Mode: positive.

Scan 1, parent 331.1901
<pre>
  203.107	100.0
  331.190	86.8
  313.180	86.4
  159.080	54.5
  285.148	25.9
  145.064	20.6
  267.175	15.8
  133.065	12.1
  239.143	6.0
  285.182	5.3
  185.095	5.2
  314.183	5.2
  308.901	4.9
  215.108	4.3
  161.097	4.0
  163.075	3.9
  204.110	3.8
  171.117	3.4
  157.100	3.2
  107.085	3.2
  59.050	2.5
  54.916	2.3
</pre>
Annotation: The ion is C20H27O4+. Confidence 1.00. Elutes at 276 s.
Peak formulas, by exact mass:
- m/z 133.065 C9H9O+
- m/z 145.064 C10H9O+
- m/z 159.080 C11H11O+
- m/z 161.097 C11H13O+
- m/z 185.095 C13H13O+
- m/z 203.107 C13H15O2+
- m/z 239.143 C17H19O+
- m/z 267.175 C19H23O+
- m/z 285.148 C18H21O3+
- m/z 313.180 C20H25O3+
- m/z 331.190 C20H27O4+ precursor

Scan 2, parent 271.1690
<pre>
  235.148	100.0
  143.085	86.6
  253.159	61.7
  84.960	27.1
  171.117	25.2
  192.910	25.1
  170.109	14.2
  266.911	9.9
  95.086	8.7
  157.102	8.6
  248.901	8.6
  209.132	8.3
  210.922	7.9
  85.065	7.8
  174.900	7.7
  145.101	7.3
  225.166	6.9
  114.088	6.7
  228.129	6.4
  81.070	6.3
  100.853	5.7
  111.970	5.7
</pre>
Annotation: The ion is C18H23O2+. Confidence 0.99. Elutes at 277 s.
Peak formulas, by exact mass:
- m/z 81.070 C6H9+
- m/z 85.065 C5H9O+
- m/z 95.086 C7H11+
- m/z 143.085 C11H11+
- m/z 145.101 C11H13+
- m/z 157.102 C12H13+
- m/z 170.109 C13H14+•
- m/z 171.117 C13H15+
- m/z 209.132 C16H17+
- m/z 235.148 C18H19+
- m/z 253.159 C18H21O+

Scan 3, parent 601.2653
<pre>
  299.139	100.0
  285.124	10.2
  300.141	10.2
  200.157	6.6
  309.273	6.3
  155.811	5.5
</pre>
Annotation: The ion is C33H37N4O7+. Confidence 0.95. Elutes at 291 s.
Peak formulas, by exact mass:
- m/z 285.124 C16H17N2O3+
- m/z 299.139 C17H19N2O3+

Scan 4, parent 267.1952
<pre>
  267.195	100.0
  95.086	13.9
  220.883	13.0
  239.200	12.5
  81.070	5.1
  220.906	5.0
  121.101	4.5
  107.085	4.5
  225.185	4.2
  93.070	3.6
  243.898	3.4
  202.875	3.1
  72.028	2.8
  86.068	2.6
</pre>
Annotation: The ion is C16H27O3+. Confidence 0.95. Elutes at 301 s.
Peak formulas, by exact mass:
- m/z 81.070 C6H9+
- m/z 93.070 C7H9+
- m/z 95.086 C7H11+
- m/z 107.085 C8H11+
- m/z 121.101 C9H13+
- m/z 225.185 C14H25O2+
- m/z 239.200 C15H27O2+
- m/z 267.195 C16H27O3+ precursor

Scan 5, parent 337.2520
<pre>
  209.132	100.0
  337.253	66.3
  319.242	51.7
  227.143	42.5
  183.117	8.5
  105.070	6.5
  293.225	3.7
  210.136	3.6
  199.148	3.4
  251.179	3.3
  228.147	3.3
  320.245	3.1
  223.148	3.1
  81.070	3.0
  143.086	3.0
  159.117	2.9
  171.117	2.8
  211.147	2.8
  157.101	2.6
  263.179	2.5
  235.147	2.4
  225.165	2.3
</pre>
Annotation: Tentative composition C24H33O+. Confidence 0.84. Elutes at 298 s.
Peak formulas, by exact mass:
- m/z 105.070 C8H9+
- m/z 183.117 C14H15+
- m/z 209.132 C16H17+
- m/z 227.143 C16H19O+
- m/z 319.242 C24H31+
- m/z 337.253 C24H33O+ precursor

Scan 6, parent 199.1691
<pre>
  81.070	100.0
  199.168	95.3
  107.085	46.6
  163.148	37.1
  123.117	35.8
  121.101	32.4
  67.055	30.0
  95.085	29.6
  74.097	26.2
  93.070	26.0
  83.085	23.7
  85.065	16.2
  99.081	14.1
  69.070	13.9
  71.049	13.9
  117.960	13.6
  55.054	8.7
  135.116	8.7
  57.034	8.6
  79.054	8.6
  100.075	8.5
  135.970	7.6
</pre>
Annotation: The ion is C12H23O2+. Confidence 1.00. Elutes at 293 s.
Peak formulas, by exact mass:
- m/z 55.054 C4H7+
- m/z 57.034 C3H5O+
- m/z 67.055 C5H7+
- m/z 69.070 C5H9+
- m/z 71.049 C4H7O+
- m/z 79.054 C6H7+
- m/z 81.070 C6H9+
- m/z 83.085 C6H11+
- m/z 85.065 C5H9O+
- m/z 93.070 C7H9+
- m/z 95.085 C7H11+
- m/z 99.081 C6H11O+
- m/z 107.085 C8H11+
- m/z 121.101 C9H13+
- m/z 123.117 C9H15+
- m/z 135.116 C10H15+
- m/z 163.148 C12H19+
- m/z 199.168 C12H23O2+ precursor

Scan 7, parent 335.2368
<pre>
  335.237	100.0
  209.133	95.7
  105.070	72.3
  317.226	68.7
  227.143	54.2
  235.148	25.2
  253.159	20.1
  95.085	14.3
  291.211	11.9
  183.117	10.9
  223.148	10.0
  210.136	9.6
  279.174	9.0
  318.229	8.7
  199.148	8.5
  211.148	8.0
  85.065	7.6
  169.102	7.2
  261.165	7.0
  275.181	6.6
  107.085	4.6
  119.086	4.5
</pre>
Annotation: Tentative composition C24H31O+. Confidence 0.85. Elutes at 277 s.
Peak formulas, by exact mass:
- m/z 85.065 C5H9O+
- m/z 95.085 C7H11+
- m/z 105.070 C8H9+
- m/z 107.085 C8H11+
- m/z 119.086 C9H11+
- m/z 169.102 C13H13+
- m/z 183.117 C14H15+
- m/z 199.148 C15H19+
- m/z 209.133 C16H17+
- m/z 211.148 C16H19+
- m/z 223.148 C17H19+
- m/z 227.143 C16H19O+
- m/z 235.148 C18H19+
- m/z 253.159 C18H21O+
- m/z 261.165 C20H21+
- m/z 279.174 C20H23O+
- m/z 291.211 C22H27+
- m/z 317.226 C24H29+
- m/z 335.237 C24H31O+ precursor

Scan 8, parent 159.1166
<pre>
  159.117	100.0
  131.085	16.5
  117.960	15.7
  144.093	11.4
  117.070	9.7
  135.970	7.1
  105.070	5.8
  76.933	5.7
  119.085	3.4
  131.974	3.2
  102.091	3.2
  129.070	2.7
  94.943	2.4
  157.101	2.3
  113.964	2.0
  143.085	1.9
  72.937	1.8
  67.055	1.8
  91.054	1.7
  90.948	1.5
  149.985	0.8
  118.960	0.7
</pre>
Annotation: The ion is C12H15+. Confidence 1.00. Elutes at 296 s.
Peak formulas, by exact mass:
- m/z 67.055 C5H7+
- m/z 91.054 C7H7+
- m/z 105.070 C8H9+
- m/z 117.070 C9H9+
- m/z 119.085 C9H11+
- m/z 129.070 C10H9+
- m/z 131.085 C10H11+
- m/z 143.085 C11H11+
- m/z 144.093 C11H12+•
- m/z 159.117 C12H15+ precursor

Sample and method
Organism: Rattus norvegicus
Acquired on: Q Exactive
Preparation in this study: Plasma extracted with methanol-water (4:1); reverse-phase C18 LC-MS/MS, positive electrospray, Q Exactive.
Light cycle: normal light-dark
Treatment: prebiotic diet
Material: blood plasma
Strain: Sprague-Dawley
Time: day 60
Latitude and longitude as deposited: 40.10 N, 102.50 W
Extract: methanol-water (4:1)
Method: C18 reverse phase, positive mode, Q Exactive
Title: ONR Primary - Rat - plasma
